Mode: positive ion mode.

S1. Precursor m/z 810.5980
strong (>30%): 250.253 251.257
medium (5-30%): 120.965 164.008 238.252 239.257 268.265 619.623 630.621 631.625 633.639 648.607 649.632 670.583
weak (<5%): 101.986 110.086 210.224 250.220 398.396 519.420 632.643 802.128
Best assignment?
[M+Na]+ of PE 39:1, C44H86NO8P. This ion alone may not settle the call. It comes off at 17.7 min. CE 30.
Peaks:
250.253 = C17H32N+
238.252 = C16H32N+
164.008 = C2H8NNaO4P+

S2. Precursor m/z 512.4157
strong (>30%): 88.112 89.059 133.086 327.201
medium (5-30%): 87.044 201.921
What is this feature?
Ion formula C26H58NO8+; adduct and structure open. It comes off at 17.7 min. CE 30.
Peaks:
327.201 = C14H31O8+
133.086 = C6H13O3+
89.059 = C4H9O2+
87.044 = C4H7O2+

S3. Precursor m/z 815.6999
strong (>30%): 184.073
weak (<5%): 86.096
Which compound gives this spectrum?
[M+H]+ of SM 42:1;O2, C47H95N2O6P. It comes off at 17.8 min. CE 30.
Peaks:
184.073 = C5H15NO4P+

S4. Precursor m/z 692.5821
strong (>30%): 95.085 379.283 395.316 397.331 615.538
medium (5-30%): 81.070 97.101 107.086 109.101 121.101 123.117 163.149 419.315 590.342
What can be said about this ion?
Tentative composition C42H78NO6+. It comes off at 17.8 min. CE 30.
Peaks:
419.315 = C26H43O4+
397.331 = C24H45O4+
379.283 = C23H39O4+
123.117 = C9H15+
121.101 = C9H13+
109.101 = C8H13+
107.086 = C8H11+
97.101 = C7H13+
95.085 = C7H11+
81.070 = C6H9+

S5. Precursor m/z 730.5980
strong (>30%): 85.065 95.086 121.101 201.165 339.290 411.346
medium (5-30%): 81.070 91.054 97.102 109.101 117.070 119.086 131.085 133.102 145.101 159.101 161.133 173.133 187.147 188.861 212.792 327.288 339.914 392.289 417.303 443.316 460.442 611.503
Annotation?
Tentative composition C45H80NO6+. It comes off at 17.8 min. CE 30.
Peaks:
611.503 = C40H67O4+
443.316 = C28H43O4+
411.346 = C25H47O4+
327.288 = C20H39O3+
187.147 = C14H19+
173.133 = C13H17+
161.133 = C12H17+
159.101 = C8H15O3+
145.101 = C11H13+
133.102 = C10H13+
131.085 = C10H11+
121.101 = C9H13+
119.086 = C9H11+
117.070 = C9H9+
109.101 = C8H13+
97.102 = C7H13+
95.086 = C7H11+
91.054 = C7H7+
85.065 = C5H9O+
81.070 = C6H9+

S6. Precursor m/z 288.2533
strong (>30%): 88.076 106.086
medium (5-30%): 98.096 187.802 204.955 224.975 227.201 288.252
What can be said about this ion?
[M+H]+ of C16H33NO3: Lauryl diethanolamide, CCCCCCCCCCCC(=O)N(CCO)CCO, or an isomer much like it. Likely class: Fatty Acyls. It comes off at 17.8 min. CE 30.
Peaks:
288.252 = C16H34NO3+ (precursor)
227.201 = C14H27O2+
106.086 = C4H12NO2+
98.096 = C6H12N+
88.076 = C4H10NO+
Possible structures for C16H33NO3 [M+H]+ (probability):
0.15 Lauryl diethanolamide, CCCCCCCCCCCC(=O)N(CCO)CCO
0.85 something else

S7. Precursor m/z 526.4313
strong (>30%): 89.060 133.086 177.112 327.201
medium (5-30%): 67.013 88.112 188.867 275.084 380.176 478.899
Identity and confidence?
C27H60NO8+; most likely C27H56O8 as [M+NH4]+. No structure assigned. Likely class: Organooxygen compounds. It comes off at 17.8 min. CE 30.
Peaks:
327.201 = C14H31O8+
Possible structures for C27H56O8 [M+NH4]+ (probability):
0.19 CCCCCCCCCCCCCOCCOCCOCCOCCOCCOCCOCCO
0.10 CCCCCCCCCCCC(C)OCCOCCOCCOCCOCCOCCOCCO (in silico)
0.71 something else

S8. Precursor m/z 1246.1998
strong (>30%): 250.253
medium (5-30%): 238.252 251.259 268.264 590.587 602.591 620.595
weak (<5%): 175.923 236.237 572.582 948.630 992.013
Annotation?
Unassigned. It comes off at 17.8 min. CE 30.

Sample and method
Source: Caenorhabditis elegans
Mass spectrometer: Thermo Orbitrap ID-X Tribrid
Study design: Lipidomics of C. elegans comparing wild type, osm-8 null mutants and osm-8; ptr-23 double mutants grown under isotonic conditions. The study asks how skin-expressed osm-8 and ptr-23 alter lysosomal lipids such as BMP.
Method: positive mode lipidomics, C18
Medium: NGM plates with OP50, 51 mM NaCl
Material: whole worms (day 1 adults)
Time: day 1 adult
Genotype: wild type
Dataset: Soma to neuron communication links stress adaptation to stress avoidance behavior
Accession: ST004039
